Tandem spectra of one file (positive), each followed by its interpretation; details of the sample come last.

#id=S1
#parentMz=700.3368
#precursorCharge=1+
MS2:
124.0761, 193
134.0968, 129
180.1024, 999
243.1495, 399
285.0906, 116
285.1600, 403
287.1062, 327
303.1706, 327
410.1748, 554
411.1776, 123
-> Ion C35H50N5O8S+, likely [M+H]+ of C35H49N5O8S; structure open. Class: Tetrapyrroles and derivatives. Eluted at 212 s.
Structure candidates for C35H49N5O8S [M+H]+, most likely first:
  CCC1=C(C)C(Cc2[nH]c(Cc3[nH]c(CC4NC(=O)C(C)=C4CC)c(C)c3CCC(=O)O)c(CCC(=O)NCCS(=O)(=O)O)c2C)NC1=O (in silico): 0.06
  CCC1=C(C)C(Cc2[nH]c(Cc3[nH]c(CC4NC(=O)C(C)=C4CC)c(C)c3CCC(=O)NCCS(=O)(=O)O)c(CCC(=O)O)c2C)NC1=O (in silico): 0.05
  something else: 0.89
Peaks:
  410.1748 C19H28N3O5S+
  303.1706 C17H23N2O3+
  287.1062 C12H19N2O4S+
  243.1495 C15H19N2O+
  180.1024 C10H14NO2+
  134.0968 C9H12N+
  124.0761 C7H10NO+

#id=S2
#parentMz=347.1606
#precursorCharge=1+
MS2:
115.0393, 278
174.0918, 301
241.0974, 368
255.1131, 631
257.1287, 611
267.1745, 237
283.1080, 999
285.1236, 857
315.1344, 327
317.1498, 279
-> Ion C18H23N2O5+, likely [M+H]+ of C18H22N2O5; structure open. Eluted at 213 s.
Peaks:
  317.1498 C17H21N2O4+ loss of CH2O
  315.1344 C17H19N2O4+ loss of CH4O
  285.1236 C16H17N2O3+ loss of C2H6O2
  283.1080 C16H15N2O3+ loss of C2H8O2
  257.1287 C15H17N2O2+ loss of C3H6O3
  255.1131 C15H15N2O2+ loss of C3H8O3
  241.0974 C14H13N2O2+
  174.0918 C11H12NO+
  115.0393 C5H7O3+

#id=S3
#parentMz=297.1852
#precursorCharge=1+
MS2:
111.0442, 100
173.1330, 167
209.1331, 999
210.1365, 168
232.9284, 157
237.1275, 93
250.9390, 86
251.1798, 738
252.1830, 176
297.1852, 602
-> Composition C20H25O2+; not identified further. Eluted at 210 s.
Peaks:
  297.1852 C20H25O2+ precursor
  251.1798 C19H23+ loss of CH2O2
  237.1275 C17H17O+ loss of C3H8O
  209.1331 C16H17+ loss of C4H8O2
  173.1330 C13H17+
  111.0442 C6H7O2+

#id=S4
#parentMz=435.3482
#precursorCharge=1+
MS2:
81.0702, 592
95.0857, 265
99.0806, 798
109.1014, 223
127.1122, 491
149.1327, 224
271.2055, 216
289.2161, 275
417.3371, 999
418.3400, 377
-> Composition C27H47O4+; not identified further. Class: Steroids and steroid derivatives. Eluted at 212 s.
Peaks:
  417.3371 C27H45O3+ loss of H2O
  289.2161 C19H29O2+
  149.1327 C11H17+
  127.1122 C8H15O+
  109.1014 C8H13+
  99.0806 C6H11O+
  95.0857 C7H11+
  81.0702 C6H9+

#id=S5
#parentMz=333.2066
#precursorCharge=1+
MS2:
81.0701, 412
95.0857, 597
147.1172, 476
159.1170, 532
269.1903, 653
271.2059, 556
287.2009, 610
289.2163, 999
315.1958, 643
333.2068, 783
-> Composition C20H29O4+; not identified further. Eluted at 218 s.
Peaks:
  333.2068 C20H29O4+ precursor
  315.1958 C20H27O3+ loss of H2O
  289.2163 C19H29O2+ loss of CO2
  287.2009 C19H27O2+ loss of CH2O2
  271.2059 C19H27O+ loss of CH2O3
  269.1903 C19H25O+ loss of CH2O2 + H2O
  159.1170 C12H15+
  147.1172 C11H15+
  95.0857 C7H11+
  81.0701 C6H9+

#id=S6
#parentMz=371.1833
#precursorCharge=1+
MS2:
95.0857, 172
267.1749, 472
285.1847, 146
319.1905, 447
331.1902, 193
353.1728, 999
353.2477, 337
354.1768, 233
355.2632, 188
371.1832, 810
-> Ion C20H28NaO5+, likely [M+Na]+ of C20H28O5; structure open. Eluted at 204 s.
Peaks:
  371.1832 C20H28NaO5+ precursor
  353.1728 C20H26NaO4+ loss of H2O
  331.1902 C20H27O4+ loss of HNaO
  319.1905 C19H27O4+ loss of CHNaO
  285.1847 C19H25O2+ loss of CH3NaO3
  267.1749 C19H23O+
  95.0857 C7H11+

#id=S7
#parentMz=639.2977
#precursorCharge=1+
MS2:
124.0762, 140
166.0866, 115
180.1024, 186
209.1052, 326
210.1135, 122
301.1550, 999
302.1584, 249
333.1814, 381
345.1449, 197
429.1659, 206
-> Unknown. Eluted at 212 s.

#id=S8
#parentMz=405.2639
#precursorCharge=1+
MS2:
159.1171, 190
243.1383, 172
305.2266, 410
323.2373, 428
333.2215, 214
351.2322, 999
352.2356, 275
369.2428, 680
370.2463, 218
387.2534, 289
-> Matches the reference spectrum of 3a-7,12-diketo-cholanic-acid. Formula C24H36O5, ion [M+H]+, structure C1CC2C3C(=O)CC4CC(O)CCC4(C)C3CC(=O)C2(C)C1C(C)CCC(=O)O. (Steroids and steroid derivatives). Eluted at 222 s.
Peaks:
  387.2534 C24H35O4+ loss of H2O
  369.2428 C24H33O3+ loss of 2 H2O
  351.2322 C24H31O2+ loss of 3 H2O
  333.2215 C24H29O+ loss of H8O4
  323.2373 C23H31O+ loss of CH6O4
  305.2266 C23H29+
  243.1383 C16H19O2+
  159.1171 C12H15+

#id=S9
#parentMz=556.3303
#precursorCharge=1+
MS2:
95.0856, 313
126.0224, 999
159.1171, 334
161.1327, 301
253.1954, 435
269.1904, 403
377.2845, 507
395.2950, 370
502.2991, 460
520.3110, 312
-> Ion C29H50NO7S+, likely [M+H]+ of C29H49NO7S; structure open. Class: Steroids and steroid derivatives. Eluted at 221 s.
Peaks:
  520.3110 C29H46NO5S+ loss of 2 H2O
  502.2991 C29H44NO4S+ loss of 3 H2O
  395.2950 C27H39O2+
  377.2845 C27H37O+
  269.1904 C19H25O+
  253.1954 C19H25+
  161.1327 C12H17+
  159.1171 C12H15+
  126.0224 C2H8NO3S+
  95.0856 C7H11+

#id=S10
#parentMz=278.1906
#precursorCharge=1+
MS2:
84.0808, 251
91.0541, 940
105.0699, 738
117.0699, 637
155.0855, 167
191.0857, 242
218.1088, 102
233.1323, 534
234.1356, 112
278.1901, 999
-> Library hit: Amitriptyline; C20H23N; [M+H]+; CN(C)CCC=C1c2ccccc2CCc2ccccc21. Belongs to Dibenzocycloheptenes. Eluted at 222 s.
Peaks:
  278.1901 C20H24N+ precursor
  233.1323 C18H17+ loss of C2H7N
  218.1088 C17H14+•
  191.0857 C15H11+ loss of C5H13N
  155.0855 C12H11+
  117.0699 C9H9+
  105.0699 C8H9+
  91.0541 C7H7+ benzyl/tropylium
  84.0808 C5H10N+

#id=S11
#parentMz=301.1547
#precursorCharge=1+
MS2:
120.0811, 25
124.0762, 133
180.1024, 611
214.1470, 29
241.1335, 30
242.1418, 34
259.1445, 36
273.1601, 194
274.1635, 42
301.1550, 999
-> Composition C17H21N2O3+; not identified further. May be an in-source fragment. Eluted at 210 s.
Peaks:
  301.1550 C17H21N2O3+ precursor
  273.1601 C16H21N2O2+ loss of CO
  259.1445 C15H19N2O2+ loss of C2H2O
  241.1335 C15H17N2O+ loss of C2H4O2
  180.1024 C10H14NO2+
  124.0762 C7H10NO+
  120.0811 C8H10N+

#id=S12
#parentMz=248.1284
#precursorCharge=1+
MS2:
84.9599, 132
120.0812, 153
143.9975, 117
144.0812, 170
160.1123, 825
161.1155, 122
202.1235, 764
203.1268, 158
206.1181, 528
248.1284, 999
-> Ion C14H18NO3+, likely [M+H]+ of C14H17NO3; structure open. Class: Carboxylic acids and derivatives. Eluted at 205 s.
Structure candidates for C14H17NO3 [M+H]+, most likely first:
  2-(4-oxopent-2-en-2-ylamino)-3-phenylpropanoic acid, CC(=O)C=C(C)NC(Cc1ccccc1)C(=O)O: 0.44
  something else: 0.56
Peaks:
  248.1284 C14H18NO3+ precursor
  206.1181 C12H16NO2+ loss of C2H2O
  202.1235 C13H16NO+ loss of CH2O2
  160.1123 C11H14N+ loss of C3H4O3
  144.0812 C10H10N+
  120.0812 C8H10N+

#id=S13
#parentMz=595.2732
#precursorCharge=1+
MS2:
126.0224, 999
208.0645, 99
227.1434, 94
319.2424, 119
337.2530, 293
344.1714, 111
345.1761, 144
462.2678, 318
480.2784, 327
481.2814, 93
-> Composition C26H47N2O9S2+; not identified further. Another ion of the same compound would help confirm this. Eluted at 202 s.
Peaks:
  227.1434 C16H19O+
  208.0645 C7H14NO4S+
  126.0224 C2H8NO3S+

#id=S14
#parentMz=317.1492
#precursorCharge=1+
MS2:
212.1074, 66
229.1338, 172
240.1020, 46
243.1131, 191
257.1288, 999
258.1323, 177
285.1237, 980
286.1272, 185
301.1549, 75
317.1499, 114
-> Ion C17H21N2O4+, likely [M+H]+ of C17H20N2O4; structure open. Eluted at 208 s.
Peaks:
  317.1499 C17H21N2O4+ precursor
  285.1237 C16H17N2O3+ loss of CH4O
  257.1288 C15H17N2O2+ loss of C2H4O2
  243.1131 C14H15N2O2+ loss of C3H6O2
  240.1020 C15H14NO2+ loss of C2H7NO2
  229.1338 C14H17N2O+ loss of C3H4O3
  212.1074 C14H14NO+

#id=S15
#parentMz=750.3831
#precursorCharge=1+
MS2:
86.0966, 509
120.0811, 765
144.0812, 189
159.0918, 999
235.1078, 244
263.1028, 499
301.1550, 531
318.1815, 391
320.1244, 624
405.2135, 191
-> Ion C38H52N7O9+, likely [M+H]+ of C38H51N7O9; structure open. Class: Polypeptides. Eluted at 208 s.
Peaks:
  320.1244 C15H18N3O5+
  318.1815 C17H24N3O3+
  301.1550 C17H21N2O3+
  263.1028 C13H15N2O4+
  235.1078 C12H15N2O3+
  159.0918 C10H11N2+
  144.0812 C10H10N+
  120.0811 C8H10N+
  86.0966 C5H12N+

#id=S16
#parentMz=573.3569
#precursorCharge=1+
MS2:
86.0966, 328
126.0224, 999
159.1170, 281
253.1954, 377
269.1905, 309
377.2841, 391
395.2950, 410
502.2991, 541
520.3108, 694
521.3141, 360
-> Ion C29H53N2O7S+, likely [M+NH4]+ of C29H49NO7S; structure open. Class: Steroids and steroid derivatives. Eluted at 221 s.
Peaks:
  520.3108 C29H46NO5S+ loss of 2 H2O + NH3
  502.2991 C29H44NO4S+ loss of H9NO3
  269.1905 C19H25O+
  253.1954 C19H25+
  159.1170 C12H15+
  126.0224 C2H8NO3S+
  86.0966 C5H12N+

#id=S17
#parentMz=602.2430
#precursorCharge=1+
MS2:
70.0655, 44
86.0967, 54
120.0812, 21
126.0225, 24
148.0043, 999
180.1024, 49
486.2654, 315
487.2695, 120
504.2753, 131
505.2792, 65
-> [M+Na]+ of C26H45NO9S2: taurodeoxycholic acid 3-sulfate, CC(CCC(=O)NCCS(=O)(=O)O)C1CCC2C3CCC4CC(OS(=O)(=O)O)CCC4(C)C3CC(O)C12C, or an isomer much like it. Class: Steroids and steroid derivatives. Eluted at 211 s.
Structure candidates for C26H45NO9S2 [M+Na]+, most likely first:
  taurodeoxycholic acid 3-sulfate, CC(CCC(=O)NCCS(=O)(=O)O)C1CCC2C3CCC4CC(OS(=O)(=O)O)CCC4(C)C3CC(O)C12C: 0.34
  Taurochenodeoxycholic acid 3-sulfate, CC(CCC(=O)NCCS(=O)(=O)O)C1CCC2C3C(O)CC4CC(OS(=O)(=O)O)CCC4(C)C3CCC12C: 0.08
  Taurochenodeoxycholic acid 7-sulfate, CC(CCC(=O)NCCS(=O)(=O)O)C1CCC2C3C(OS(=O)(=O)O)CC4CC(O)CCC4(C)C3CCC12C: 0.05
  something else: 0.53
Peaks:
  504.2753 C26H43NNaO5S+ loss of H2O4S
  486.2654 C25H42O7S+•
  180.1024 C10H14NO2+
  148.0043 C2H7NNaO3S+
  86.0967 C5H12N+
  70.0655 C4H8N+

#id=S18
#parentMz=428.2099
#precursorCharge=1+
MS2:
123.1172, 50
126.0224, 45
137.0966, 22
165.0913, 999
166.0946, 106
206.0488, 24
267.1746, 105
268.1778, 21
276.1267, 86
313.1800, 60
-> Composition C21H34NO6S+; not identified further. Eluted at 208 s.
Peaks:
  313.1800 C20H25O3+
  276.1267 C12H22NO4S+
  267.1746 C19H23O+
  165.0913 C10H13O2+
  126.0224 C2H8NO3S+
  123.1172 C9H15+

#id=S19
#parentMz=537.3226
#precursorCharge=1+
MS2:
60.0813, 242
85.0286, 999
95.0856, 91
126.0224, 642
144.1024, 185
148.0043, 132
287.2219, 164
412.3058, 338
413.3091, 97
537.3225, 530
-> Ion C25H49N2O8S+, likely [M+H]+ of C25H48N2O8S; structure open. Class: Fatty Acyls. Eluted at 219 s.
Structure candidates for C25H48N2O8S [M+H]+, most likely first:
  C[N+](C)(C)CC(CC(=O)[O-])OC(=O)CCCCCCCCCCCCCCC(=O)NCCS(=O)(=O)O (in silico): 0.21
  something else: 0.79
Peaks:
  537.3225 C25H49N2O8S+ precursor
  412.3058 C23H42NO5+
  287.2219 C16H31O4+
  144.1024 C7H14NO2+
  126.0224 C2H8NO3S+
  95.0856 C7H11+
  85.0286 C4H5O2+
  60.0813 C3H10N+

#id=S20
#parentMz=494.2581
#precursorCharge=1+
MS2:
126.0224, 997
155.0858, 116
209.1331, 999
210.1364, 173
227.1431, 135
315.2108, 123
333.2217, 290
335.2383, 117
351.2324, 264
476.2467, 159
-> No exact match. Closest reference: a known compound, CC(CCC(=O)NCCS(=O)(=O)O)C1CCC2C3C=CC4CC(=O)CCC4(C)C3CC(O)C12C ([M+H]+ 496.2727), shifted by -2.0157 (-H2). So [M+H]+ of C26H39NO6S. Probably two fewer hydrogens (one more ring or double bond); the site is not known. Treat the relationship as a lead only. Eluted at 206 s.
Peaks:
  476.2467 C26H38NO5S+ loss of H2O
  351.2324 C24H31O2+
  335.2383 C24H31O+
  333.2217 C24H29O+
  315.2108 C24H27+
  227.1431 C16H19O+
  209.1331 C16H17+
  155.0858 C12H11+
  126.0224 C2H8NO3S+

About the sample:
Source: Mus musculus
MS platform: Q-Exactive
Study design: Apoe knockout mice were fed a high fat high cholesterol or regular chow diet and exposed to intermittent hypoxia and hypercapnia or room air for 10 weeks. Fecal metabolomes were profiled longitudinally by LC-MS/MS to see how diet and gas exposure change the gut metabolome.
Genotype: Apoe knockout
Material: feces
Dataset: ApoEKO IHC mousegut
